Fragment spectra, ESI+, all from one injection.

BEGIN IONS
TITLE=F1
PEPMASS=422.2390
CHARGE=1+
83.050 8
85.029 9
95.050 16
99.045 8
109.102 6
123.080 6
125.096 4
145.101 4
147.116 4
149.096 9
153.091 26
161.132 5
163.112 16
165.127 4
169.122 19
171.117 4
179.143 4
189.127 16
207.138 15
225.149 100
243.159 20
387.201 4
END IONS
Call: Likely formula C19H32O9 ([M+NH4]+, ion C19H36NO9+). Observed at 198 s.
Peak formulas, by exact mass: 243.159: C13H23O4+ (C6H13NO5 lost) | 225.149: C13H21O3+ (C6H15NO6 lost) | 207.138: C13H19O2+ | 189.127: C13H17O+ | 171.117: C13H15+ | 169.122: C10H17O2+ | 165.127: C11H17O+ | 163.112: C11H15O+ | 161.132: C12H17+ | 153.091: C9H13O2+ | 149.096: C10H13O+ | 145.101: C11H13+ | 123.080: C8H11O+ | 109.102: C8H13+ | 99.045: C5H7O2+ | 95.050: C6H7O+ | 85.029: C4H5O2+ | 83.050: C5H7O+

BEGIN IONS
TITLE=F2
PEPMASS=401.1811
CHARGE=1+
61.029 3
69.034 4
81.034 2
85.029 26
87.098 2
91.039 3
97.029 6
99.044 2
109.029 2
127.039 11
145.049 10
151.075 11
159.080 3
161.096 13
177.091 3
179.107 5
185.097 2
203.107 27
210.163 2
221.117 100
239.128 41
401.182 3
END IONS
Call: Composition C19H29O9+; not identified further. Observed at 175 s.
Peak formulas, by exact mass: 401.182: C19H29O9+ precursor | 239.128: C13H19O4+ (C6H10O5 lost) | 221.117: C13H17O3+ (C6H12O6 lost) | 203.107: C13H15O2+ (C6H14O7 lost) | 179.107: C11H15O2+ | 161.096: C11H13O+ | 151.075: C9H11O2+ | 145.049: C6H9O4+ | 127.039: C6H7O3+ | 97.029: C5H5O2+ | 85.029: C4H5O2+

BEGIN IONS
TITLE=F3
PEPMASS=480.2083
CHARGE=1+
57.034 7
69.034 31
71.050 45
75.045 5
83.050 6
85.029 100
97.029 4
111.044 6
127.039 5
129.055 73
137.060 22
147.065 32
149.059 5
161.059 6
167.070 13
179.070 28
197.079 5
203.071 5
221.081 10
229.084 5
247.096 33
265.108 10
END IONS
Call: Level 2: Verbasoside | C20H30O12 | [M+NH4]+ | CC1OC(OC2C(O)C(CO)OC(OCCc3ccc(O)c(O)c3)C2O)C(O)C(O)C1O Regioisomers cannot be ruled out by MS2. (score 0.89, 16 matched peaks). Observed at 178 s.
Peak formulas, by exact mass: 247.096: C14H15O4+ | 221.081: C12H13O4+ | 203.071: C12H11O3+ | 179.070: C10H11O3+ | 167.070: C9H11O3+ | 147.065: C6H11O4+ | 137.060: C8H9O2+ | 129.055: C6H9O3+ | 127.039: C6H7O3+ | 111.044: C6H7O2+ | 97.029: C5H5O2+ | 85.029: C4H5O2+ | 83.050: C5H7O+ | 75.045: C3H7O2+ | 71.050: C4H7O+ | 69.034: C4H5O+

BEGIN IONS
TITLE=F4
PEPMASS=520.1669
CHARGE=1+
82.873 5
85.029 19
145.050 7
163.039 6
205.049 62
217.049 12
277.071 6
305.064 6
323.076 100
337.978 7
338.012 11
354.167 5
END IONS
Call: Likely formula C21H26O14 ([M+NH4]+, ion C21H30NO14+). Observed at 175 s.
Peak formulas, by exact mass: 338.012: C10H10O13+• | 323.076: C15H15O8+ (C6H15NO6 lost) | 277.071: C14H13O6+ | 217.049: C12H9O4+ | 205.049: C11H9O4+ | 163.039: C9H7O3+ | 145.050: C6H9O4+ | 85.029: C4H5O2+

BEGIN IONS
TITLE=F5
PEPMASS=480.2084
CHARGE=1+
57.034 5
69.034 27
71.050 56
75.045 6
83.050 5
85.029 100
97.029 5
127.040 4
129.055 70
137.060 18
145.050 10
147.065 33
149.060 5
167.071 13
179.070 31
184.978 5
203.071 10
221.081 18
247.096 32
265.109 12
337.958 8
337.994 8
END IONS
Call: Level 2: Verbasoside | C20H30O12 | [M+NH4]+ | CC1OC(OC2C(O)C(CO)OC(OCCc3ccc(O)c(O)c3)C2O)C(O)C(O)C1O Regioisomers cannot be ruled out by MS2. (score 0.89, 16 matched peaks). Observed at 179 s.
Peak formulas, by exact mass: 247.096: C14H15O4+ | 221.081: C12H13O4+ | 203.071: C12H11O3+ | 179.070: C10H11O3+ | 167.071: C9H11O3+ | 147.065: C6H11O4+ | 145.050: C6H9O4+ | 137.060: C8H9O2+ | 129.055: C6H9O3+ | 127.040: C6H7O3+ | 97.029: C5H5O2+ | 85.029: C4H5O2+ | 83.050: C5H7O+ | 75.045: C3H7O2+ | 71.050: C4H7O+ | 69.034: C4H5O+

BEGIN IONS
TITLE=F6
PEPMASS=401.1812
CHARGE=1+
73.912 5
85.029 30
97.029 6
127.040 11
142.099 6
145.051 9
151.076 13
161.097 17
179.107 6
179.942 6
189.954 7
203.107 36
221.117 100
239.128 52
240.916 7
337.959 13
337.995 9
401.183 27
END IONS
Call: Composition C19H29O9+; not identified further. Observed at 178 s.
Peak formulas, by exact mass: 401.183: C19H29O9+ precursor | 239.128: C13H19O4+ (C6H10O5 lost) | 221.117: C13H17O3+ (C6H12O6 lost) | 203.107: C13H15O2+ (C6H14O7 lost) | 179.107: C11H15O2+ | 161.097: C11H13O+ | 151.076: C9H11O2+ | 145.051: C6H9O4+ | 127.040: C6H7O3+ | 97.029: C5H5O2+ | 85.029: C4H5O2+

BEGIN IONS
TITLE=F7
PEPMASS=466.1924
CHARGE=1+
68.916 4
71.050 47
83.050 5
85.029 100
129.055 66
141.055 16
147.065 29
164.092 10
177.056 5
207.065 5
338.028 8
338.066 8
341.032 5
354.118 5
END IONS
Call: Likely formula C19H28O12 ([M+NH4]+, ion C19H32NO12+). Observed at 146 s.
Peak formulas, by exact mass: 354.118: C16H20NO8+ (C3H12O4 lost) | 207.065: C11H11O4+ | 177.056: C10H9O3+ | 164.092: C6H14NO4+ | 147.065: C6H11O4+ | 141.055: C7H9O3+ | 129.055: C6H9O3+ | 85.029: C4H5O2+ | 83.050: C5H7O+ | 71.050: C4H7O+

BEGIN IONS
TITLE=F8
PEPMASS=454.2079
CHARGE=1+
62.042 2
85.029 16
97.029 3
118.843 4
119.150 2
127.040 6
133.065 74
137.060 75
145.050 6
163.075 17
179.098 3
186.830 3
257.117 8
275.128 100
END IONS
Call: Likely formula C22H28O9 ([M+NH4]+, ion C22H32NO9+). Observed at 187 s.
Peak formulas, by exact mass: 275.128: C16H19O4+ (C6H13NO5 lost) | 257.117: C16H17O3+ (C6H15NO6 lost) | 163.075: C10H11O2+ | 145.050: C6H9O4+ | 137.060: C8H9O2+ | 133.065: C9H9O+ | 127.040: C6H7O3+ | 85.029: C4H5O2+

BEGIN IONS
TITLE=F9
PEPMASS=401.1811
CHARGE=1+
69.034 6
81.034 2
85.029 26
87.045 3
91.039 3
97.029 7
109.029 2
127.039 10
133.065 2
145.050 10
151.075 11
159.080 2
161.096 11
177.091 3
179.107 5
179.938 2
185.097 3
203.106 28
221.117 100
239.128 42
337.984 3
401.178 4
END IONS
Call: Composition C19H29O9+; not identified further. Observed at 176 s.
Peak formulas, by exact mass: 401.178: C19H29O9+ precursor | 239.128: C13H19O4+ (C6H10O5 lost) | 221.117: C13H17O3+ (C6H12O6 lost) | 203.106: C13H15O2+ (C6H14O7 lost) | 179.107: C11H15O2+ | 161.096: C11H13O+ | 151.075: C9H11O2+ | 145.050: C6H9O4+ | 127.039: C6H7O3+ | 97.029: C5H5O2+ | 85.029: C4H5O2+ | 69.034: C4H5O+

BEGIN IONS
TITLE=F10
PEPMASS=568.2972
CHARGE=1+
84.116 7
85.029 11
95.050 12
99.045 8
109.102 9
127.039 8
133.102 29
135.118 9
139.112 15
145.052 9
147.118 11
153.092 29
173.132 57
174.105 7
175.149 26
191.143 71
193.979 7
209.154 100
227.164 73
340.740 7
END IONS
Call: Likely formula C25H42O13 ([M+NH4]+, ion C25H46NO13+). Observed at 194 s.
Peak formulas, by exact mass: 227.164: C13H23O3+ | 209.154: C13H21O2+ | 191.143: C13H19O+ | 175.149: C13H19+ | 173.132: C13H17+ | 153.092: C9H13O2+ | 147.118: C11H15+ | 139.112: C9H15O+ | 135.118: C10H15+ | 133.102: C10H13+ | 127.039: C6H7O3+ | 109.102: C8H13+ | 95.050: C6H7O+ | 85.029: C4H5O2+

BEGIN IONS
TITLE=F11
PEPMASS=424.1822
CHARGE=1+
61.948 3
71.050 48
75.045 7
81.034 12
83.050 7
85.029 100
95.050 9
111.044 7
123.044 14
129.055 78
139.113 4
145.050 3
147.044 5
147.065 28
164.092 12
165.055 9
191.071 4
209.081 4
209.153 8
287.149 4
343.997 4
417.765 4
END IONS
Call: Likely formula C17H26O11 ([M+NH4]+, ion C17H30NO11+). Observed at 191 s.
Peak formulas, by exact mass: 209.153: C13H21O2+ | 209.081: C11H13O4+ | 165.055: C9H9O3+ | 164.092: C6H14NO4+ | 147.065: C6H11O4+ | 147.044: C9H7O2+ | 139.113: C9H15O+ | 129.055: C6H9O3+ | 123.044: C7H7O2+ | 111.044: C6H7O2+ | 95.050: C6H7O+ | 85.029: C4H5O2+ | 83.050: C5H7O+ | 81.034: C5H5O+ | 75.045: C3H7O2+ | 71.050: C4H7O+

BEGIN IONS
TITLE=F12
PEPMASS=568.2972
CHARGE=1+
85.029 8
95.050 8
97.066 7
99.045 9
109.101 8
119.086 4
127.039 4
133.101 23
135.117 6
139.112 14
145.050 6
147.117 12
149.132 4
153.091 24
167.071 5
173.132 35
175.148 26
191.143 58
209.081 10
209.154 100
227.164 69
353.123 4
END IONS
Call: Likely formula C25H42O13 ([M+NH4]+, ion C25H46NO13+). Observed at 193 s.
Peak formulas, by exact mass: 227.164: C13H23O3+ | 209.154: C13H21O2+ | 209.081: C11H13O4+ | 191.143: C13H19O+ | 175.148: C13H19+ | 173.132: C13H17+ | 167.071: C9H11O3+ | 153.091: C9H13O2+ | 147.117: C11H15+ | 145.050: C6H9O4+ | 139.112: C9H15O+ | 135.117: C10H15+ | 133.101: C10H13+ | 119.086: C9H11+ | 109.101: C8H13+ | 99.045: C5H7O2+ | 97.066: C6H9O+ | 95.050: C6H7O+ | 85.029: C4H5O2+

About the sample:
Organism or sample type: Phormium tenax
MS platform: Orbitrap Fusion
Sample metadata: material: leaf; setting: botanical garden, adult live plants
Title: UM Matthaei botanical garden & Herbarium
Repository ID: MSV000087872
